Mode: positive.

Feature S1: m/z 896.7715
++++ [50-100%]: 896.767 [C57H102NO6+ precursor]	879.741 [C57H99O6+]	601.516 [C39H69O4+]	599.501 [C39H67O4+]	597.486 [C39H65O4+]. ++ [5-20%]: 861.733 [C57H97O5+]	337.274 [C21H37O3+]	263.237 [C18H31O+]	261.221 [C18H29O+]. + [0-5%]: 893.904	625.518 [C41H69O4+]	623.502 [C41H67O4+]	603.530	575.503 [C37H67O4+]	573.487 [C37H65O4+]	339.290 [C21H39O3+]	317.247	243.211.
Annotation: triacylglycerol; TG 54:6; C57H98O6; [M+NH4]+. Only the total of carbons and double bonds is known. It comes off at 10.1 min.

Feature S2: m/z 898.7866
++++ [50-100%]: 898.784 [C57H104NO6+ precursor]	881.757 [C57H101O6+]	601.516 [C39H69O4+]	599.501 [C39H67O4+]. +++ [20-50%]: 603.531. ++ [5-20%]: 895.916	863.748 [C57H99O5+]	625.518 [C41H69O4+]	575.502 [C37H67O4+]	339.290 [C21H39O3+]	337.274 [C21H37O3+]	263.237 [C18H31O+]	261.221 [C18H29O+]. + [0-5%]: 627.535	597.486	525.467	265.253 [C18H33O+]	245.227.
Annotation: Lipid: TG 54:5 (C57H100O6, [M+NH4]+). Only the total of carbons and double bonds is known. It comes off at 10.2 min.

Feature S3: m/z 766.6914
++++ [50-100%]: 766.689 [C47H92NO6+ precursor]	577.518 [C37H69O4+]	549.487 [C35H65O4+]	521.456 [C33H61O4+]	493.424 [C31H57O4+]	467.409 [C29H55O4+]. +++ [20-50%]: 495.440 [C31H59O4+]. ++ [5-20%]: 523.472 [C33H63O4+]. + [0-5%]: 764.240	749.665 [C47H89O6+]	551.500	465.393	265.252	239.237	211.205	183.174	155.142.
Annotation: Level 3: TG 44:1 | C47H88O6 | [M+NH4]+. Only the total of carbons and double bonds is known. It comes off at 9.8 min.

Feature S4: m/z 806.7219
++++ [50-100%]: 806.723 [C50H96NO6+ precursor]. +++ [20-50%]: 509.454 [C32H61O4+]. ++ [5-20%]: 561.485 [C36H65O4+]	549.485 [C35H65O4+]	547.470 [C35H63O4+]	535.472 [C34H63O4+]	533.455 [C34H61O4+]	507.439 [C32H59O4+]. + [0-5%]: 789.699 [C50H93O6+]	603.535 [C39H71O4+]	589.518 [C38H69O4+]	577.518 [C37H69O4+]	575.503 [C37H67O4+]	563.504 [C36H67O4+]	537.489 [C34H65O4+]	523.471 [C33H63O4+]	521.455 [C33H61O4+]	519.440 [C33H59O4+].
Annotation: triacylglycerol; TG 47:2; C50H92O6; [M+NH4]+. It comes off at 10.0 min.

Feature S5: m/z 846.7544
++++ [50-100%]: 846.751 [C53H100NO6+ precursor]	601.515	575.500	573.484	549.485 [C35H65O4+]	547.469. +++ [20-50%]: 829.725 [C53H97O6+]. ++ [5-20%]: 844.051	811.717 [C53H95O5+]	603.530	577.516 [C37H69O4+]	263.237 [C18H31O+]. + [0-5%]: 551.507	313.273 [C19H37O3+]	311.258	265.252	245.227	237.221.
Annotation: Level 3: TG 50:3 | C53H96O6 | [M+NH4]+. It comes off at 10.1 min.

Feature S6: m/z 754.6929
++++ [50-100%]: 754.687 [C46H92NO6+ precursor]. +++ [20-50%]: 495.436	481.421. ++ [5-20%]: 565.519 [C36H69O4+]	537.487 [C34H65O4+]	509.455 [C32H61O4+]	467.406. + [0-5%]: 752.297	579.528	551.501 [C35H67O4+]	523.467	453.395 [C28H53O4+]	439.381	239.236	225.218.
Annotation: Lipid: TG 43:0 (C46H88O6, [M+NH4]+). It comes off at 9.9 min.

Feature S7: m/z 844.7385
++++ [50-100%]: 844.736 [C53H98NO6+ precursor]	827.710 [C53H95O6+]	599.501 [C39H67O4+]	573.486 [C37H65O4+]	547.470 [C35H63O4+]. +++ [20-50%]: 601.516 [C39H69O4+]	549.488 [C35H65O4+]	545.455 [C35H61O4+]. ++ [5-20%]: 809.701 [C53H93O5+]	575.503 [C37H67O4+]	571.472 [C37H63O4+]	263.237 [C18H31O+]. + [0-5%]: 842.037	337.274	319.262	285.242	261.222	245.226.
Annotation: Level 3: TG 50:4 | C53H94O6 | [M+NH4]+. It comes off at 9.9 min.

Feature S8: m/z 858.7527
++++ [50-100%]: 858.753 [C54H100NO6+ precursor]. ++ [5-20%]: 841.720	840.816	601.519 [C39H69O4+]	599.499	585.487 [C38H65O4+]	563.505 [C36H67O4+]	561.487 [C36H65O4+]	559.470 [C36H63O4+]	537.487 [C34H65O4+]. + [0-5%]: 603.529	587.504 [C38H67O4+]	577.518 [C37H69O4+]	575.506 [C37H67O4+]	573.487 [C37H65O4+]	571.474 [C37H63O4+]	339.288 [C21H39O3+]	337.275 [C21H37O3+].
Annotation: Level 3: TG 51:4 | C54H96O6 | [M+NH4]+. Only the total of carbons and double bonds is known. It comes off at 10.2 min.

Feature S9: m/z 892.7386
++++ [50-100%]: 892.737 [C57H98NO6+ precursor]. +++ [20-50%]: 597.486 [C39H65O4+]. ++ [5-20%]: 875.711 [C57H95O6+]	619.529 [C39H71O5+]	599.502 [C39H67O4+]	595.471 [C39H63O4+]. + [0-5%]: 889.883	857.709	621.488 [C41H65O4+]	593.510	577.517 [C37H69O4+]	573.484	571.467	337.274 [C21H37O3+]	335.259	261.221 [C18H29O+]	259.206	243.211.
Annotation: Lipid: TG 54:8 (C57H94O6, [M+NH4]+). Sum composition; the individual chains are not resolved. It comes off at 9.7 min.

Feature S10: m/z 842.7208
++++ [50-100%]: 842.720 [C53H96NO6+ precursor]. +++ [20-50%]: 825.696 [C53H93O6+]	597.488 [C39H65O4+]	547.473 [C35H63O4+]	545.456 [C35H61O4+]. ++ [5-20%]: 599.503 [C39H67O4+]	573.485 [C37H65O4+]	571.471 [C37H63O4+]	543.438 [C35H59O4+]. + [0-5%]: 840.030	807.682 [C53H91O5+]	625.516	601.514	519.441	337.273	317.249	263.236	261.221 [C18H29O+].
Annotation: [M+NH4]+ of TG 50:5, C53H92O6 (rule-based lipid annotation). It comes off at 9.7 min.

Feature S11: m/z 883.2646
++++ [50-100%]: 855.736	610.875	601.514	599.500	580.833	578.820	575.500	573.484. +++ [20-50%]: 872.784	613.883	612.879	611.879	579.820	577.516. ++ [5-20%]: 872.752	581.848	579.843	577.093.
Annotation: No confident match or formula. It comes off at 10.2 min.

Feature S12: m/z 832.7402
++++ [50-100%]: 832.736 [C52H98NO6+ precursor]. ++ [5-20%]: 815.713 [C52H95O6+]	587.504 [C38H67O4+]	575.501 [C37H67O4+]	573.484	561.486 [C36H65O4+]	559.469 [C36H63O4+]	547.468	537.486 [C34H65O4+]	535.471 [C34H63O4+]	533.452. + [0-5%]: 797.710	603.535 [C39H71O4+]	601.518 [C39H69O4+]	589.521 [C38H69O4+]	563.503 [C36H67O4+]	549.485 [C35H65O4+]	545.458 [C35H61O4+].
Annotation: [M+NH4]+ of TG 49:3, C52H94O6 (rule-based lipid annotation). Sum composition; the individual chains are not resolved. It comes off at 10.1 min.

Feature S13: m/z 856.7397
++++ [50-100%]: 856.735 [C54H98NO6+ precursor]. ++ [5-20%]: 839.705	599.500	597.487 [C39H65O4+]	561.487 [C36H65O4+]	559.471 [C36H63O4+]. + [0-5%]: 838.804	821.706	601.518 [C39H69O4+]	583.476	575.505 [C37H67O4+]	573.487 [C37H65O4+]	571.473 [C37H63O4+]	563.501 [C36H67O4+]	557.455 [C36H61O4+]	547.471 [C35H63O4+]	535.466	337.275 [C21H37O3+].
Annotation: triacylglycerol; TG 51:5; C54H94O6; [M+NH4]+. It comes off at 9.9 min.

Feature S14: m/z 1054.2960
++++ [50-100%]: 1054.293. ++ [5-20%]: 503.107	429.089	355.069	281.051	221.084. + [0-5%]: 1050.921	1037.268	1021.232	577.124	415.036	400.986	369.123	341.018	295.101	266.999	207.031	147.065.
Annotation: No confident match or formula. It comes off at 9.9 min.

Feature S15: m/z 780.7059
++++ [50-100%]: 780.706 [C48H94NO6+ precursor]. ++ [5-20%]: 563.503 [C36H67O4+]	535.471 [C34H63O4+]	521.456 [C33H61O4+]	509.458 [C32H61O4+]	507.440 [C32H59O4+]	495.440 [C31H59O4+]	481.421. + [0-5%]: 745.625	591.533 [C38H71O4+]	577.518 [C37H69O4+]	565.526	551.503 [C35H67O4+]	549.490 [C35H65O4+]	537.487 [C34H65O4+]	523.468	493.427 [C31H57O4+]	479.408 [C30H55O4+].
Annotation: Level 3: TG 45:1 | C48H90O6 | [M+NH4]+. It comes off at 10.0 min.

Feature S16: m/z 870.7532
++++ [50-100%]: 870.752 [C55H100NO6+ precursor]	853.726 [C55H97O6+]	599.501 [C39H67O4+]	573.486 [C37H65O4+]. +++ [20-50%]: 597.487 [C39H65O4+]	575.501 [C37H67O4+]	571.471 [C37H63O4+]. ++ [5-20%]: 835.717 [C55H95O5+]	601.516 [C39H69O4+]	263.237 [C18H31O+]	261.222 [C18H29O+]. + [0-5%]: 867.972	547.472	337.274 [C21H37O3+]	317.247	311.259	245.227	237.221.
Annotation: [M+NH4]+ of TG 52:5, C55H96O6 (rule-based lipid annotation). It comes off at 10.0 min.

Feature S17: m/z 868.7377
++++ [50-100%]: 868.736 [C55H98NO6+ precursor]. +++ [20-50%]: 851.711 [C55H95O6+]	597.487 [C39H65O4+]	573.486 [C37H65O4+]	571.470 [C37H63O4+]. ++ [5-20%]: 599.502 [C39H67O4+]	595.469 [C39H63O4+]	569.452. + [0-5%]: 865.963	833.703 [C55H93O5+]	623.497	601.514	575.501 [C37H67O4+]	547.467	337.273 [C21H37O3+]	311.258	261.221 [C18H29O+]	243.209.
Annotation: Lipid: TG 52:6 (C55H94O6, [M+NH4]+). It comes off at 9.8 min.

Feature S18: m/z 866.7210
++++ [50-100%]: 866.721 [C55H96NO6+ precursor]. ++ [5-20%]: 849.701 [C55H93O6+]	595.471 [C39H63O4+]	573.488 [C37H65O4+]	571.472 [C37H63O4+]	569.454 [C37H61O4+]. + [0-5%]: 831.688 [C55H91O5+]	623.507 [C41H67O4+]	599.503 [C39H67O4+]	597.484	593.512 [C37H69O5+]	567.442 [C37H59O4+]	551.505 [C35H67O4+]	547.475 [C38H61NO+•]	545.455 [C35H61O4+]	519.435	337.275 [C21H37O3+]	311.255.
Annotation: Level 3: TG 52:7 | C55H92O6 | [M+NH4]+. Only the total of carbons and double bonds is known. It comes off at 9.6 min.

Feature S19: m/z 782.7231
++++ [50-100%]: 782.723 [C48H96NO6+ precursor]. +++ [20-50%]: 537.487 [C34H65O4+]	523.472 [C33H63O4+]	509.455 [C32H61O4+]. ++ [5-20%]: 565.521 [C36H69O4+]	495.438. + [0-5%]: 593.567	593.543	579.538 [C37H71O4+]	551.503 [C35H67O4+]	481.423 [C30H57O4+]	239.236	211.208	184.075.
Annotation: Lipid: TG 45:0 (C48H92O6, [M+NH4]+). It comes off at 10.2 min.

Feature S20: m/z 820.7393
++++ [50-100%]: 820.737 [C51H98NO6+ precursor]	603.533 [C39H71O4+]	575.502 [C37H67O4+]	549.486 [C35H65O4+]	547.471 [C35H63O4+]	523.471 [C33H63O4+]	521.455 [C33H61O4+]. +++ [20-50%]: 577.517 [C37H69O4+]. ++ [5-20%]: 818.115	803.712 [C51H95O6+]. + [0-5%]: 785.702	519.440	313.273	265.253	263.237 [C18H31O+]	239.237	237.221	211.205.
Annotation: triacylglycerol; TG 48:2; C51H94O6; [M+NH4]+. It comes off at 10.1 min.

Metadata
Run type: pooled QC
Method: positive mode QTOF
Title: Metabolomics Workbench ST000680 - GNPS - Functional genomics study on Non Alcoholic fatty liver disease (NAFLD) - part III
